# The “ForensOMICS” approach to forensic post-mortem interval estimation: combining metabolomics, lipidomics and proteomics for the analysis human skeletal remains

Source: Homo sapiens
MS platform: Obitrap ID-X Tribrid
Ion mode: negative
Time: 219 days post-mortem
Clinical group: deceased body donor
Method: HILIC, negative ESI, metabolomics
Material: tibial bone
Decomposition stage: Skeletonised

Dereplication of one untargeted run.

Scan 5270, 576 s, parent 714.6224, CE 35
ion 255.233: 4 [C16H31O2-]
ion 323.333: 15 [C22H43O-]
ion 369.338: 13
ion 412.381: 7 [C25H50NO3-]
ion 424.381: 5 [C26H50NO3-]
ion 668.622: 100 [C41H82NO5-]
Likely formula C41H83NO5 ([M+HCOO]-, ion C42H84NO7-).

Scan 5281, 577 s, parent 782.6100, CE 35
ion 102.985: 4
ion 112.985: 100 [C2H2NaO4-]
ion 124.139: 4
ion 290.246: 6
ion 294.763: 6
ion 507.398: 6 [C29H56NaO5-]
ion 608.298: 7
Ion formula C43H85NNaO9-; adduct and structure open. Another ion of the same compound would help confirm this.

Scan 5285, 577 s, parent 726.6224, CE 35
ion 253.218: 4 [C16H29O2-]
ion 337.348: 16 [C23H45O-]
ion 383.354: 12 [C24H47O3-]
ion 426.396: 8 [C26H52NO3-]
ion 438.397: 7 [C27H52NO3-]
ion 680.622: 100 [C42H82NO5-]
Ion formula C43H84NO7-; adduct and structure open. Likely class: Sphingolipids.

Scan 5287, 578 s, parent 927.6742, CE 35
ion 110.127: 12
ion 112.919: 16
ion 112.985: 100 [C2H2NaO4-]
ion 116.083: 15
ion 147.015: 20
ion 245.970: 27
ion 313.002: 24
ion 604.569: 26
ion 795.558: 33
ion 799.667: 98
ion 821.589: 37
ion 836.981: 27
ion 884.211: 32
Ion formula C49H97N2NaO10P-; adduct and structure open. Another ion of the same compound would help confirm this.

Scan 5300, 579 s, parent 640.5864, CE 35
ion 157.954: 5
ion 174.955: 5
ion 176.911: 5
ion 293.285: 6 [C20H37O-]
ion 311.294: 14 [C20H39O2-]
ion 317.368: 5
ion 336.325: 19 [C22H42NO-]
ion 415.495: 5
ion 422.386: 6
ion 546.559: 11 [C37H72NO-]
ion 591.485: 6
ion 594.581: 100 [C38H76NO3-]
Ion formula C39H78NO5-; adduct and structure open.

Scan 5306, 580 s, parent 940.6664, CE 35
ion 112.015: 15
ion 112.985: 100 [C2H2NaO4-]
ion 132.148: 19
ion 200.021: 22 [C7H6NO6-]
ion 213.156: 21
ion 503.513: 25
ion 590.054: 25
ion 615.667: 28
ion 675.614: 22 [C40H83O7-]
ion 807.232: 27
ion 826.677: 52
ion 848.649: 50
Ion formula C50H95NNaO13-; adduct and structure open. Another ion of the same compound would help confirm this.

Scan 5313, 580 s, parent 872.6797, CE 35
ion 646.611: 14 [C42H80NO3-]
ion 664.622: 4 [C42H82NO4-]
ion 826.674: 100 [C48H92NO9-]
Ion formula C49H94NO11-; adduct and structure open.

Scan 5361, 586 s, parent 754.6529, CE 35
ion 104.096: 5
ion 106.086: 8 [C4H12NO2-]
ion 112.105: 7
ion 112.985: 9
ion 125.103: 7
ion 144.172: 7
ion 256.940: 8
ion 314.001: 9
ion 335.214: 9
ion 436.413: 10 [C28H54NO2-]
ion 487.815: 10
ion 708.648: 100 [C44H86NO5-]
Ion formula C45H88NO7-; adduct and structure open.

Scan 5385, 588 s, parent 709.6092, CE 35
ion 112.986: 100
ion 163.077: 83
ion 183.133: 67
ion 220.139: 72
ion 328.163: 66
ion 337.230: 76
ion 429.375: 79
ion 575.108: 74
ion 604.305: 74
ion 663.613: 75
Unassigned.

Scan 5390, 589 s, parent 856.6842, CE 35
ion 392.387: 7 [C26H50NO-]
ion 648.627: 16 [C42H82NO3-]
ion 810.679: 100 [C48H92NO8-]
Ion formula C49H94NO10-; adduct and structure open.

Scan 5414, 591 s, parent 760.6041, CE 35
ion 112.985: 100 [C2H2NaO4-]
ion 189.129: 4 [C13H17O-]
ion 217.166: 4
ion 313.213: 5
ion 387.233: 5
ion 437.085: 4
ion 446.055: 5
ion 683.223: 6
Ion formula C44H83NNaO7-; adduct and structure open. Another ion of the same compound would help confirm this.

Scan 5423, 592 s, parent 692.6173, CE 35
ion 237.221: 6 [C16H29O-]
ion 263.236: 4 [C18H31O-]
ion 347.330: 5 [C24H43O-]
ion 364.356: 5 [C24H46NO-]
ion 390.372: 33 [C26H48NO-]
ion 406.366: 4 [C26H48NO2-]
ion 598.589: 4 [C41H76NO-]
ion 616.599: 7 [C41H78NO2-]
ion 628.520: 14
ion 646.533: 15
ion 646.611: 100 [C42H80NO3-]
Ion formula C43H82NO5-; adduct and structure open.

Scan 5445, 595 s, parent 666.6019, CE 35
ion 237.221: 4 [C16H29O-]
ion 321.315: 7 [C22H41O-]
ion 338.341: 4 [C22H44NO-]
ion 364.357: 22 [C24H46NO-]
ion 572.575: 5 [C39H74NO-]
ion 590.586: 6 [C39H76NO2-]
ion 620.596: 100 [C40H78NO3-]
Ion formula C41H80NO5-; adduct and structure open.

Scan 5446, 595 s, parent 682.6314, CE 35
ion 106.143: 2
ion 151.019: 1
ion 182.793: 1
ion 225.221: 2 [C15H29O-]
ion 253.216: 2 [C16H29O2-]
ion 254.130: 1
ion 255.231: 8 [C16H31O2-]
ion 267.231: 5 [C17H31O2-]
ion 267.280: 2
ion 335.094: 2
ion 337.346: 19 [C23H45O-]
ion 365.339: 3 [C24H45O2-]
ion 382.367: 3 [C24H48NO2-]
ion 383.351: 17 [C24H47O3-]
ion 404.817: 2
ion 426.393: 11 [C26H52NO3-]
ion 438.394: 5 [C27H52NO3-]
ion 456.028: 2
ion 592.545: 2
ion 603.523: 2
ion 682.633: 100 [C42H84NO5- precursor]
Ion formula C42H84NO5-; adduct and structure open.

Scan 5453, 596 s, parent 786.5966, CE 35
ion 86.874: 7
ion 102.956: 100 [CHClNaO2-]
ion 124.142: 11
ion 129.853: 13
ion 139.006: 18
ion 209.204: 13
ion 209.216: 18
ion 236.151: 14 [C10H22NO5-]
ion 258.314: 17
ion 476.302: 17
ion 700.123: 20
Ion formula C43H86ClNNaO7-; adduct and structure open. Another ion of the same compound would help confirm this.

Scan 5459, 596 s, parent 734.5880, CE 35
ion 97.084: 7
ion 105.091: 9 [C5H13O2-]
ion 108.078: 8 [C5H11NNa-]
ion 112.985: 100 [C2H2NaO4-]
ion 117.146: 11
ion 167.011: 13
ion 181.924: 12
ion 204.183: 13
ion 343.001: 12
ion 377.675: 12
ion 411.245: 14
ion 500.688: 16
ion 566.677: 15
ion 566.826: 16
ion 628.521: 55 [C38H71NNaO4-]
ion 688.578: 33 [C41H79NNaO5-]
ion 704.121: 13
Ion formula C42H81NNaO7-; adduct and structure open. Another ion of the same compound would help confirm this.

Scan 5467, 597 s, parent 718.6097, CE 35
ion 337.348: 10 [C23H45O-]
ion 383.354: 9
ion 426.396: 5 [C26H52NO3-]
ion 438.397: 5
ion 682.638: 100 [C42H84NO5-]
ion 718.615: 60 [C42H85ClNO5- precursor]
Likely formula C42H85NO5 ([M+Cl]-, ion C42H85ClNO5-).

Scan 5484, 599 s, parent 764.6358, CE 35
ion 402.320: 6 [C22H44NO5-]
ion 627.518: 19
ion 628.521: 100
ion 702.540: 11
ion 718.571: 55
ion 726.659: 20
ion 728.665: 8
Ion formula C44H87NNaO7-; adduct and structure open. Another ion of the same compound would help confirm this.

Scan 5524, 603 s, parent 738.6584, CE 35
ion 108.027: 6
ion 128.957: 5
ion 149.955: 8
ion 154.948: 7
ion 267.231: 11 [C17H31O2-]
ion 275.106: 8
ion 393.371: 16 [C26H49O2-]
ion 434.399: 14 [C28H52NO2-]
ion 436.412: 9 [C28H54NO2-]
ion 440.664: 9
ion 448.055: 7
ion 448.413: 10 [C29H54NO2-]
ion 469.041: 10
ion 562.694: 9
ion 692.653: 100 [C44H86NO4-]
ion 702.397: 8
Ion formula C45H88NO6-; adduct and structure open. Likely class: Sphingolipids.

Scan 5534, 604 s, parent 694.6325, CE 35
ion 150.856: 5
ion 151.106: 5
ion 161.060: 5 [C10H9O2-]
ion 191.102: 6
ion 255.279: 7
ion 313.127: 6
ion 390.372: 17 [C26H48NO-]
ion 423.322: 6
ion 431.723: 7
ion 600.608: 10 [C41H78NO-]
ion 616.598: 8 [C41H78NO2-]
ion 630.522: 16
ion 648.532: 20
ion 648.627: 100 [C42H82NO3-]
Ion formula C43H84NO5-; adduct and structure open.

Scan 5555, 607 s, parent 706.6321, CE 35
ion 89.103: 4
ion 113.110: 4
ion 114.023: 4
ion 156.082: 5 [C11H10N-]
ion 237.222: 9 [C16H29O-]
ion 267.995: 5
ion 269.864: 4
ion 345.126: 4
ion 348.251: 5 [C21H34NO3-]
ion 361.346: 5 [C25H45O-]
ion 395.284: 5
ion 404.390: 20 [C27H50NO-]
ion 420.384: 6 [C27H50NO2-]
ion 465.104: 5
ion 501.101: 5
ion 568.297: 5
ion 630.621: 6 [C42H80NO2-]
ion 660.632: 100 [C43H82NO3-]
ion 706.628: 7 [C44H84NO5- precursor]
Ion formula C44H84NO5-; adduct and structure open.

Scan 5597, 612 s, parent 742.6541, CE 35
ion 255.231: 5 [C16H31O2-]
ion 351.361: 12 [C24H47O-]
ion 397.366: 8 [C25H49O3-]
ion 440.409: 6 [C27H54NO3-]
ion 696.648: 100 [C43H86NO5-]
Ion formula C44H88NO7-; adduct and structure open.
